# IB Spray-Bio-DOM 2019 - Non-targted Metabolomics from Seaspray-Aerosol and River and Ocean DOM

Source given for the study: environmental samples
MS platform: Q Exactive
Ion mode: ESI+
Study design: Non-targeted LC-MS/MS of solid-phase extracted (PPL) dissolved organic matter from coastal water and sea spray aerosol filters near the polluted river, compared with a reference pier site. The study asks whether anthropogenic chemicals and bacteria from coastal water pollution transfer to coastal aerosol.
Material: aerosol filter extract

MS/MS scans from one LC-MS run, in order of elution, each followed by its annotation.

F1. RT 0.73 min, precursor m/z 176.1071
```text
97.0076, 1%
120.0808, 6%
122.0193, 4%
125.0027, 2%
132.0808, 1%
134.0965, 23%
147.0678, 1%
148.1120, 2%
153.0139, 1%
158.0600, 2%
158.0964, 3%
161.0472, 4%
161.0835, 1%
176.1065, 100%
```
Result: The ion is C11H14NO+. Confidence 1.00.
Assigned peaks: 176.1065: precursor; 158.0964: C11H12N+; 148.1120: C10H14N+; 134.0965: C9H12N+; 132.0808: C9H10N+; 120.0808: C8H10N+

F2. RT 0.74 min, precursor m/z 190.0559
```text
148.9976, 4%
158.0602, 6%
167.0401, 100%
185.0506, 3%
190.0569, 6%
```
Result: No confident match or formula.

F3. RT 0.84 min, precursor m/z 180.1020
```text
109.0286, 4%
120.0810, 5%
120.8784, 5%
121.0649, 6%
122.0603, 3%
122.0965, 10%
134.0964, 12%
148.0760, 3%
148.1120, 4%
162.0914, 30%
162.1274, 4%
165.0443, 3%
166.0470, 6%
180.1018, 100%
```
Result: C10H14NO2+; most likely C10H13NO2 as [M+H]+. No structure assigned. Confidence 0.75.
Assigned peaks: 180.1018: precursor; 162.0914: C10H12NO+; 148.0760: C9H10NO+; 134.0964: C9H12N+; 122.0965: C8H12N+; 122.0603: C7H8NO+; 121.0649: C8H9O+; 120.0810: C8H10N+; 109.0286: C6H5O2+

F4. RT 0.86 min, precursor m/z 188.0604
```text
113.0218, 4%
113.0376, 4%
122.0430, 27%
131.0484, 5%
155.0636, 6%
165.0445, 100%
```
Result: No confident match or formula.

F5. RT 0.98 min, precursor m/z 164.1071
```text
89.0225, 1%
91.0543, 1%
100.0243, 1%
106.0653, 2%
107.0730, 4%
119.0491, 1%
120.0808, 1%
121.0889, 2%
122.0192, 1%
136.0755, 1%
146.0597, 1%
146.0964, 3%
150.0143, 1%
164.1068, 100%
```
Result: The ion is C10H14NO+. Confidence 1.00.
Assigned peaks: 164.1068: precursor; 146.0964: C10H12N+; 136.0755: C8H10NO+; 120.0808: C8H10N+; 119.0491: C8H7O+; 107.0730: C7H9N+•; 106.0653: C7H8N+; 91.0543: C7H7+

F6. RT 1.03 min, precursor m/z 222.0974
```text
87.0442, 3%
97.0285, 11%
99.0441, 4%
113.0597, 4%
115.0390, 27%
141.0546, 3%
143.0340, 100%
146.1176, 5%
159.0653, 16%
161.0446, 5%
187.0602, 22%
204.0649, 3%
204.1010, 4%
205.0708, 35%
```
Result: C8H16NO6+; most likely C8H12O6 as [M+NH4]+. No structure assigned. Confidence 0.99.
Assigned peaks: 205.0708: C8H13O6+; 187.0602: C8H11O5+; 161.0446: C6H9O5+; 159.0653: C7H11O4+; 143.0340: C6H7O4+; 115.0390: C5H7O3+; 97.0285: C5H5O2+

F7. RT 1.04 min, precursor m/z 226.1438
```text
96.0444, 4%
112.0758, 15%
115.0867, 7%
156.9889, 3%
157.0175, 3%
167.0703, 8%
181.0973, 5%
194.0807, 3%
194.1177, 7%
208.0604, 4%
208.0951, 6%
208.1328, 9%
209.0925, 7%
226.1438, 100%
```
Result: The ion is C12H20NO3+. Confidence 0.98.
Assigned peaks: 226.1438: precursor; 208.1328: C12H18NO2+; 194.1177: C11H16NO2+; 167.0703: C9H11O3+; 112.0758: C6H10NO+; 96.0444: C5H6NO+

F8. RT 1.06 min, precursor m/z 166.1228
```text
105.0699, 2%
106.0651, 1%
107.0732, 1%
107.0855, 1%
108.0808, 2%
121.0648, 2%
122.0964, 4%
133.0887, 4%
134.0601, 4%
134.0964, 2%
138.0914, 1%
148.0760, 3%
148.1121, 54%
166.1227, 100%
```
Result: The ion is C10H16NO+. Confidence 1.00.
Assigned peaks: 166.1227: precursor; 148.1121: C10H14N+; 134.0964: C9H12N+; 122.0964: C8H12N+; 108.0808: C7H10N+

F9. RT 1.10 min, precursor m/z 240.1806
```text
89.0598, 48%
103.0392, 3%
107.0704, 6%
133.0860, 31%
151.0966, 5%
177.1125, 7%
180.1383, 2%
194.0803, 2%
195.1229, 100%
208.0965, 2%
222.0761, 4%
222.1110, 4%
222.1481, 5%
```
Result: C10H26NO5+; most likely C10H22O5 as [M+NH4]+. No structure assigned. Likely class: Organooxygen compounds. Confidence 0.93.
Possible structures for C10H22O5 [M+NH4]+ (probability): 3,6,9,12-Tetraoxatetradecan-1-ol, CCOCCOCCOCCOCCO 0.43; not listed 0.57
Assigned peaks: 195.1229: C8H19O5+; 177.1125: C8H17O4+; 151.0966: C6H15O4+; 107.0704: C4H11O3+; 89.0598: C4H9O2+

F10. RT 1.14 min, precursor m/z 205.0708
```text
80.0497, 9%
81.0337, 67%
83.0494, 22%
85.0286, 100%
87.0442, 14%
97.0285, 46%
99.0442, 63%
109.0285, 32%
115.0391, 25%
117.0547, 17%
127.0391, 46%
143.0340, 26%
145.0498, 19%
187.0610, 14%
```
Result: The ion is C8H13O6+. Confidence 1.00.
Assigned peaks: 187.0610: C8H11O5+; 145.0498: C6H9O4+; 143.0340: C6H7O4+; 127.0391: C6H7O3+; 117.0547: C5H9O3+; 115.0391: C5H7O3+; 109.0285: C6H5O2+; 99.0442: C5H7O2+; 97.0285: C5H5O2+; 87.0442: C4H7O2+; 85.0286: C4H5O2+; 83.0494: C5H7O+; 81.0337: C5H5O+

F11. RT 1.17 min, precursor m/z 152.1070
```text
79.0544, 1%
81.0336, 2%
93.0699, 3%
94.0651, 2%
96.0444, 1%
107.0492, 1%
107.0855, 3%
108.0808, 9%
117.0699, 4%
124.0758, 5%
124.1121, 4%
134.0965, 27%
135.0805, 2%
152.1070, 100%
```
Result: The ion is C9H14NO+. Confidence 1.00.
Assigned peaks: 152.1070: precursor; 135.0805: C9H11O+; 134.0965: C9H12N+; 124.1121: C8H14N+; 124.0758: C7H10NO+; 117.0699: C9H9+; 108.0808: C7H10N+; 107.0855: C8H11+; 94.0651: C6H8N+; 93.0699: C7H9+; 81.0336: C5H5O+

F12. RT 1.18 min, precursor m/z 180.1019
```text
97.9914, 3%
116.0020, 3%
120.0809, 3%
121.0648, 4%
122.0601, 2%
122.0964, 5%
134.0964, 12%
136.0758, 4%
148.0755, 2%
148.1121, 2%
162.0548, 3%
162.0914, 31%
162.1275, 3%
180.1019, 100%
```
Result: The ion is C10H14NO2+. Confidence 1.00.
Assigned peaks: 180.1019: precursor; 162.0914: C10H12NO+; 148.0755: C9H10NO+; 136.0758: C8H10NO+; 134.0964: C9H12N+; 122.0964: C8H12N+; 122.0601: C7H8NO+; 121.0648: C8H9O+; 120.0809: C8H10N+

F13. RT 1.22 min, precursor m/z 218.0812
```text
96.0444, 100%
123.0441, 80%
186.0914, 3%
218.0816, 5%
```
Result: The ion is C12H12NO3+. Confidence 1.00.
Assigned peaks: 218.0816: precursor; 123.0441: C7H7O2+; 96.0444: C5H6NO+

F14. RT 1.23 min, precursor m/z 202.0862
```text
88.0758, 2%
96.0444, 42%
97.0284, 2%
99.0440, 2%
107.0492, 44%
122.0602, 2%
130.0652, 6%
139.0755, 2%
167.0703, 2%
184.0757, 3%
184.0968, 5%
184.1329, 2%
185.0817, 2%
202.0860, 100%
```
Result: The ion is C12H12NO2+. Confidence 0.98.
Assigned peaks: 202.0860: precursor; 184.0757: C12H10NO+; 130.0652: C9H8N+; 122.0602: C7H8NO+; 107.0492: C7H7O+; 99.0440: C5H7O2+; 97.0284: C5H5O2+; 96.0444: C5H6NO+

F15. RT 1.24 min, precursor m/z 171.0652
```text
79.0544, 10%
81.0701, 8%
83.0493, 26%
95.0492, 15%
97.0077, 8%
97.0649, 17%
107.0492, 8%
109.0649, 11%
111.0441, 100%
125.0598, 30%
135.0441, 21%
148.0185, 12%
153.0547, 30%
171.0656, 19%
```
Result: The ion is C8H11O4+. Confidence 1.00.
Assigned peaks: 171.0656: precursor; 153.0547: C8H9O3+; 135.0441: C8H7O2+; 125.0598: C7H9O2+; 111.0441: C6H7O2+; 109.0649: C7H9O+; 107.0492: C7H7O+; 97.0649: C6H9O+; 95.0492: C6H7O+; 83.0493: C5H7O+; 81.0701: C6H9+; 79.0544: C6H7+

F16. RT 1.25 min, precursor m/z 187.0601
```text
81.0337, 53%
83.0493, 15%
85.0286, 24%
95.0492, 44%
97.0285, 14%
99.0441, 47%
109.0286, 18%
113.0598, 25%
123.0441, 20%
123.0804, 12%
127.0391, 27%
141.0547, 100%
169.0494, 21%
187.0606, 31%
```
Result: The ion is C8H11O5+. Confidence 0.99.
Assigned peaks: 187.0606: precursor; 169.0494: C8H9O4+; 141.0547: C7H9O3+; 127.0391: C6H7O3+; 123.0441: C7H7O2+; 113.0598: C6H9O2+; 109.0286: C6H5O2+; 99.0441: C5H7O2+; 97.0285: C5H5O2+; 95.0492: C6H7O+; 85.0286: C4H5O2+; 83.0493: C5H7O+; 81.0337: C5H5O+

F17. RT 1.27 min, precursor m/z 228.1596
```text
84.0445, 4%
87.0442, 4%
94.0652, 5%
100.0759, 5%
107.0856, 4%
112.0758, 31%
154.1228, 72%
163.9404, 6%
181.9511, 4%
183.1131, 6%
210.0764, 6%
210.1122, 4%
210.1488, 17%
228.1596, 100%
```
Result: The ion is C12H22NO3+. Confidence 0.94.
Assigned peaks: 228.1596: precursor; 210.1488: C12H20NO2+; 154.1228: C9H16NO+; 112.0758: C6H10NO+; 107.0856: C8H11+; 100.0759: C5H10NO+; 94.0652: C6H8N+; 87.0442: C4H7O2+; 84.0445: C4H6NO+

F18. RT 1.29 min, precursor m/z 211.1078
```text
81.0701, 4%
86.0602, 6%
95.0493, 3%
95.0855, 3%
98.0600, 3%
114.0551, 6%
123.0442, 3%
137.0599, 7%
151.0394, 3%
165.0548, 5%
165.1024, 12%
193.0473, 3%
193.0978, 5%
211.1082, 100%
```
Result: The ion is C10H15N2O3+. Confidence 0.99.
Assigned peaks: 211.1082: precursor; 193.0978: C10H13N2O2+; 165.1024: C9H13N2O+; 165.0548: C9H9O3+; 151.0394: C8H7O3+; 137.0599: C8H9O2+; 123.0442: C7H7O2+; 114.0551: C5H8NO2+; 98.0600: C5H8NO+; 95.0855: C7H11+; 95.0493: C6H7O+; 86.0602: C4H8NO+; 81.0701: C6H9+

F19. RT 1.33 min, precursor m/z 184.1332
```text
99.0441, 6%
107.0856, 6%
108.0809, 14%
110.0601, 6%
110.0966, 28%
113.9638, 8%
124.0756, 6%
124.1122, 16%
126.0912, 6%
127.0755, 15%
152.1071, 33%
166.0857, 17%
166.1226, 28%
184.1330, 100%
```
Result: The ion is C10H18NO2+. Confidence 0.99.
Assigned peaks: 184.1330: precursor; 166.1226: C10H16NO+; 152.1071: C9H14NO+; 127.0755: C7H11O2+; 126.0912: C7H12NO+; 124.1122: C8H14N+; 124.0756: C7H10NO+; 110.0966: C7H12N+; 110.0601: C6H8NO+; 108.0809: C7H10N+; 107.0856: C8H11+; 99.0441: C5H7O2+

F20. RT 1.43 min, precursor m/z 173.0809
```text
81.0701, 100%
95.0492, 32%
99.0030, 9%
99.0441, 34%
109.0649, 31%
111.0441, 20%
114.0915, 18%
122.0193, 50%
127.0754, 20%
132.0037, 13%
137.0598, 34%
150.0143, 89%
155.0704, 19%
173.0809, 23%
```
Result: The ion is C8H13O4+. Confidence 0.99.
Assigned peaks: 173.0809: precursor; 155.0704: C8H11O3+; 137.0598: C8H9O2+; 127.0754: C7H11O2+; 111.0441: C6H7O2+; 109.0649: C7H9O+; 99.0441: C5H7O2+; 95.0492: C6H7O+; 81.0701: C6H9+

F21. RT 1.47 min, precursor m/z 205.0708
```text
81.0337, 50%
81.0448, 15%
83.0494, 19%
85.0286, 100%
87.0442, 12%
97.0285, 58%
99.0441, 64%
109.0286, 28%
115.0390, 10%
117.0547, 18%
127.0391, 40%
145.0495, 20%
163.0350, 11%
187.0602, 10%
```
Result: The ion is C8H13O6+. Confidence 1.00.
Assigned peaks: 187.0602: C8H11O5+; 145.0495: C6H9O4+; 127.0391: C6H7O3+; 117.0547: C5H9O3+; 115.0390: C5H7O3+; 109.0286: C6H5O2+; 99.0441: C5H7O2+; 97.0285: C5H5O2+; 87.0442: C4H7O2+; 85.0286: C4H5O2+; 83.0494: C5H7O+; 81.0337: C5H5O+

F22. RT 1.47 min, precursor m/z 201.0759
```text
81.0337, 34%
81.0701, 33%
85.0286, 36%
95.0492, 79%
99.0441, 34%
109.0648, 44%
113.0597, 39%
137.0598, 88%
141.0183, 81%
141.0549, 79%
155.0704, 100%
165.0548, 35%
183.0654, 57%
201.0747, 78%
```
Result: The ion is C9H13O5+. Confidence 0.98.
Assigned peaks: 201.0747: precursor; 183.0654: C9H11O4+; 165.0548: C9H9O3+; 155.0704: C8H11O3+; 141.0549: C7H9O3+; 141.0183: C6H5O4+; 137.0598: C8H9O2+; 113.0597: C6H9O2+; 109.0648: C7H9O+; 99.0441: C5H7O2+; 95.0492: C6H7O+; 85.0286: C4H5O2+; 81.0701: C6H9+; 81.0337: C5H5O+

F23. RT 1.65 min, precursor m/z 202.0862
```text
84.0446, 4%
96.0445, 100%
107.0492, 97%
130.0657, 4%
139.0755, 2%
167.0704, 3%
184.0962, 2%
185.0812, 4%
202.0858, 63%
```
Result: The ion is C12H12NO2+. Confidence 0.98.
Assigned peaks: 202.0858: precursor; 107.0492: C7H7O+; 96.0445: C5H6NO+; 84.0446: C4H6NO+

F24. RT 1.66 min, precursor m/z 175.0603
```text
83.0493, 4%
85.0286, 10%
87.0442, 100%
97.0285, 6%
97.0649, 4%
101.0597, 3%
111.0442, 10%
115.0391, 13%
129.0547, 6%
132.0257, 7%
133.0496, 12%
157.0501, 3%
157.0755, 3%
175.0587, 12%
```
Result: The ion is C7H11O5+. Confidence 1.00.
Assigned peaks: 175.0587: precursor; 133.0496: C5H9O4+; 129.0547: C6H9O3+; 115.0391: C5H7O3+; 111.0442: C6H7O2+; 97.0649: C6H9O+; 97.0285: C5H5O2+; 87.0442: C4H7O2+; 85.0286: C4H5O2+; 83.0493: C5H7O+

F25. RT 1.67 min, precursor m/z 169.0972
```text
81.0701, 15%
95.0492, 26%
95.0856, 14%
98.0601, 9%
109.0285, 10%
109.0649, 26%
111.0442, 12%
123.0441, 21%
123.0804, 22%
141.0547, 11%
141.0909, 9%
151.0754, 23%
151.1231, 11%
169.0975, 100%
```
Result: The ion is C8H13N2O2+. Confidence 0.99.
Possible structures for C8H12N2O2 [M+H]+ (probability): Cyclo(-Ala-Pro), CC1N=C(O)C2CCCN2C1=O 0.23; not listed 0.77
Assigned peaks: 169.0975: precursor; 123.0441: C7H7O2+; 111.0442: C6H7O2+; 109.0649: C7H9O+; 109.0285: C6H5O2+; 98.0601: C5H8NO+; 95.0856: C7H11+; 95.0492: C6H7O+; 81.0701: C6H9+

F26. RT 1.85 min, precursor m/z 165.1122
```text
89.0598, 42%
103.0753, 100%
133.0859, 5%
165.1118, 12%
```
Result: The ion is C7H17O4+. Likely class: Organooxygen compounds. Confidence 1.00.
Assigned peaks: 165.1118: precursor; 133.0859: C6H13O3+; 103.0753: C5H11O2+; 89.0598: C4H9O2+

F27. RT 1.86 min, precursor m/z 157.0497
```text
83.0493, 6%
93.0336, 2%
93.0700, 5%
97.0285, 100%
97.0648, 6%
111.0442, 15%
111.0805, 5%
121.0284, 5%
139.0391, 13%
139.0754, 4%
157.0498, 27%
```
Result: C7H9O4+; most likely C7H8O4 as [M+H]+. No structure assigned. Confidence 0.87.
Assigned peaks: 157.0498: precursor; 139.0391: C7H7O3+; 121.0284: C7H5O2+; 111.0442: C6H7O2+; 97.0285: C5H5O2+; 83.0493: C5H7O+

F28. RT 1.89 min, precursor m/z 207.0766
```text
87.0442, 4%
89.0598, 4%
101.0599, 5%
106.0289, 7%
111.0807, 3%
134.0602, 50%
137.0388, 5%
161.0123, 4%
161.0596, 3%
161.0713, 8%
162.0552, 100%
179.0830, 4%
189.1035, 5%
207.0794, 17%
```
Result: The ion is C10H11N2O3+. Confidence 0.99.
Assigned peaks: 162.0552: C9H8NO2+; 161.0713: C9H9N2O+; 134.0602: C8H8NO+; 106.0289: C6H4NO+

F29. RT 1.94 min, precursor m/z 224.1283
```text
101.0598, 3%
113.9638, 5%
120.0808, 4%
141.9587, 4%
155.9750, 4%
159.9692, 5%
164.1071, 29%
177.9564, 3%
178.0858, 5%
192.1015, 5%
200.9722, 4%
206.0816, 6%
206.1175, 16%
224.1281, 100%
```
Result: The ion is C12H18NO3+. Confidence 0.98.
Assigned peaks: 224.1281: precursor; 206.1175: C12H16NO2+; 192.1015: C11H14NO2+; 178.0858: C10H12NO2+; 164.1071: C10H14NO+; 120.0808: C8H10N+; 101.0598: C5H9O2+

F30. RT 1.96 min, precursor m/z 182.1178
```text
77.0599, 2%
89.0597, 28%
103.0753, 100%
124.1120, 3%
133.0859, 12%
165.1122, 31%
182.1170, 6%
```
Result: The ion is C10H16NO2+. Confidence 1.00.
Assigned peaks: 182.1170: precursor; 103.0753: C5H11O2+

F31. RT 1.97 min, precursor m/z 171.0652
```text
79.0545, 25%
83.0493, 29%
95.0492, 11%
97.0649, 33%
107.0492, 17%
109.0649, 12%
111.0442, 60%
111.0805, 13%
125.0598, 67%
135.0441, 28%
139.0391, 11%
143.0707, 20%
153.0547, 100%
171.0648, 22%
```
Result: The ion is C8H11O4+. Confidence 1.00.
Assigned peaks: 171.0648: precursor; 153.0547: C8H9O3+; 143.0707: C7H11O3+; 139.0391: C7H7O3+; 135.0441: C8H7O2+; 125.0598: C7H9O2+; 111.0442: C6H7O2+; 109.0649: C7H9O+; 107.0492: C7H7O+; 97.0649: C6H9O+; 95.0492: C6H7O+; 83.0493: C5H7O+; 79.0545: C6H7+

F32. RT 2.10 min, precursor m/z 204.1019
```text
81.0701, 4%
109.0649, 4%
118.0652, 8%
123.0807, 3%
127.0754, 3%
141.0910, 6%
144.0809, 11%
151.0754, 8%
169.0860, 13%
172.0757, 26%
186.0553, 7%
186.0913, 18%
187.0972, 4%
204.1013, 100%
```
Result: The ion is C12H14NO2+. Confidence 1.00.
Assigned peaks: 204.1013: precursor; 186.0913: C12H12NO+; 172.0757: C11H10NO+; 151.0754: C9H11O2+; 144.0809: C10H10N+; 127.0754: C7H11O2+; 123.0807: C8H11O+; 118.0652: C8H8N+; 109.0649: C7H9O+; 81.0701: C6H9+

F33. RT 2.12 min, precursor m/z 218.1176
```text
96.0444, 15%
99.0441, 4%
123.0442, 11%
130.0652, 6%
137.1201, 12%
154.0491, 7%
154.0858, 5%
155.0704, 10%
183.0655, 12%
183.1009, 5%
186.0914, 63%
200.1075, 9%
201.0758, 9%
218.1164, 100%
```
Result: The ion is C13H16NO2+. Confidence 1.00.
Assigned peaks: 218.1164: precursor; 200.1075: C13H14NO+; 186.0914: C12H12NO+; 154.0858: C8H12NO2+; 130.0652: C9H8N+; 123.0442: C7H7O2+; 99.0441: C5H7O2+; 96.0444: C5H6NO+
